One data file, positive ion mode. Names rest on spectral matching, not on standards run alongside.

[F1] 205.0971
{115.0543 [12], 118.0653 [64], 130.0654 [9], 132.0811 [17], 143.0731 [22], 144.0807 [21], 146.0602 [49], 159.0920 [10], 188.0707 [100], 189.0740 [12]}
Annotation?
[M+H]+ of Tryptophan (C11H12N2O2); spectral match. NC(Cc1c[nH]c2ccccc12)C(=O)O. Retention time: 62 s.
Peak formulas, by exact mass: m/z 115.0543 C9H7+; m/z 118.0653 C8H8N+ (*c1c[nH]c2ccccc12); m/z 130.0654 C9H8N+ indolylmethyl (quinolinium); m/z 132.0811 C9H10N+ (*Cc1c[nH]c2ccccc12); m/z 143.0731 C10H9N+•; m/z 144.0807 C10H10N+; m/z 146.0602 C9H8NO+; m/z 159.0920 C10H11N2+ tryptophan immonium; m/z 188.0707 C11H10NO2+

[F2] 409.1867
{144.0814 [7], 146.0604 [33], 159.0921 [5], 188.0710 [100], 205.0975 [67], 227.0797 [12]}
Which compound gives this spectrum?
Composition C22H25N4O4+; not identified further. Estimated probability 0.99. Retention time: 66 s.
Peak formulas, by exact mass: m/z 144.0814 C10H10N+; m/z 146.0604 C9H8NO+; m/z 159.0921 C10H11N2+; m/z 188.0710 C11H10NO2+; m/z 205.0975 C11H13N2O2+

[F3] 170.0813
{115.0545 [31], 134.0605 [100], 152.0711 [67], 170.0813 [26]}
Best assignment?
C8H12NO3+; most likely C8H11NO3 as [M+H]+. No structure assigned. Estimated probability 0.98. Retention time: 74 s.
Peak formulas, by exact mass: m/z 134.0605 C8H8NO+; m/z 152.0711 C8H10NO2+; m/z 170.0813 C8H12NO3+ precursor
Possible structures for C8H11NO3 [M+H]+ (probability): pyridoxine, Cc1ncc(CO)c(CO)c1O 0.44; [4,5-bis(hydroxymethyl)-3-pyridinyl]methanol, OCc1cncc(CO)c1CO 0.04; 2,5-bis(hydroxymethyl)-4-methylpyridin-3-ol, Cc1c(CO)cnc(CO)c1O 0.04; other 0.48

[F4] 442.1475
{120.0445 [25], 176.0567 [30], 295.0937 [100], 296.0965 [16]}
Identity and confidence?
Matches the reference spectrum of folic acid. Formula C19H19N7O6, ion [M+H]+, structure c1cc(C(=O)NC(CCC(=O)O)C(=O)O)ccc1NCc1cnc2[nH]c(N)nc(=O)c2n1. Retention time: 210 s.
Peak formulas, by exact mass: m/z 120.0445 C7H6NO+; m/z 295.0937 C13H15N2O6+

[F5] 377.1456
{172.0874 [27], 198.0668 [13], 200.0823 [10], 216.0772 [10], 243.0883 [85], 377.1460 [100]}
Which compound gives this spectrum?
Putatively Riboflavin (C17H20N4O6, [M+H]+): Cc1cc2nc3c(=O)[nH]c(=O)nc-3n(CC(O)C(O)C(O)CO)c2cc1C. Retention time: 239 s.
Peak formulas, by exact mass: m/z 172.0874 C10H10N3+; m/z 198.0668 C11H8N3O+; m/z 200.0823 C11H10N3O+; m/z 243.0883 C12H11N4O2+ (*n1c2nc(=O)[nH]c(=O)c-2nc2cc(C)c(C)cc21); m/z 377.1460 C17H21N4O6+ precursor

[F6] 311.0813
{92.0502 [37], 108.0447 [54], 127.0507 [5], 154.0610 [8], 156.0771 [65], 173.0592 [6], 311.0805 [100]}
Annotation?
[M+H]+ of Sulfadimethoxine (C12H14N4O4S); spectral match. COc1cc(NS(=O)(=O)c2ccc(N)cc2)nc(OC)n1. Retention time: 361 s.
Peak formulas, by exact mass: m/z 92.0502 C6H6N+ (*c1ccc(N)cc1); m/z 108.0447 C6H6NO+; m/z 127.0507 C5H7N2O2+; m/z 154.0610 C6H8N3O2+ (*Nc1cc(OC)nc(OC)n1); m/z 156.0771 C6H10N3O2+ (*Nc1cc(OC)nc(OC)n1); m/z 311.0805 C12H15N4O4S+ precursor

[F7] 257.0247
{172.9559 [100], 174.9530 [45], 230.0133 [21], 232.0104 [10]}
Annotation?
C11H11Cl2N2O+; most likely C11H10Cl2N2O as [M+H]+. No structure assigned. Estimated probability 0.98. Retention time: 424 s.
Peak formulas, by exact mass: m/z 172.9559 C7H3Cl2O+; m/z 230.0133 C10H10Cl2NO+

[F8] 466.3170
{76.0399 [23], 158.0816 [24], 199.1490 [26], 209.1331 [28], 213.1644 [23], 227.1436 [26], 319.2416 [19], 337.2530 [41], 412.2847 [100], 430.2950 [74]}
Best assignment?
Level 2: glycocholic acid | C26H43NO6 | [M+H]+ | CC(CCC(=O)NCC(=O)O)C1CCC2C3C(O)CC4CC(O)CCC4(C)C3CC(O)C12C Isomers are not excluded. Retention time: 490 s.
Peak formulas, by exact mass: m/z 76.0399 C2H6NO2+; m/z 158.0816 C7H12NO3+ (*C(C)CCC(=O)NCC(=O)O); m/z 199.1490 C15H19+; m/z 209.1331 C16H17+; m/z 213.1644 C16H21+; m/z 227.1436 C16H19O+; m/z 337.2530 C24H33O+; m/z 412.2847 C26H38NO3+

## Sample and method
MS platform: impact II
Study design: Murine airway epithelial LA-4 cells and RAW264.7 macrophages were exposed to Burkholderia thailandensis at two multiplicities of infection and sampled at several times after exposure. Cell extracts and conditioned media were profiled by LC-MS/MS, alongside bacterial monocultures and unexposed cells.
Sample metadata: run type: blank
Project: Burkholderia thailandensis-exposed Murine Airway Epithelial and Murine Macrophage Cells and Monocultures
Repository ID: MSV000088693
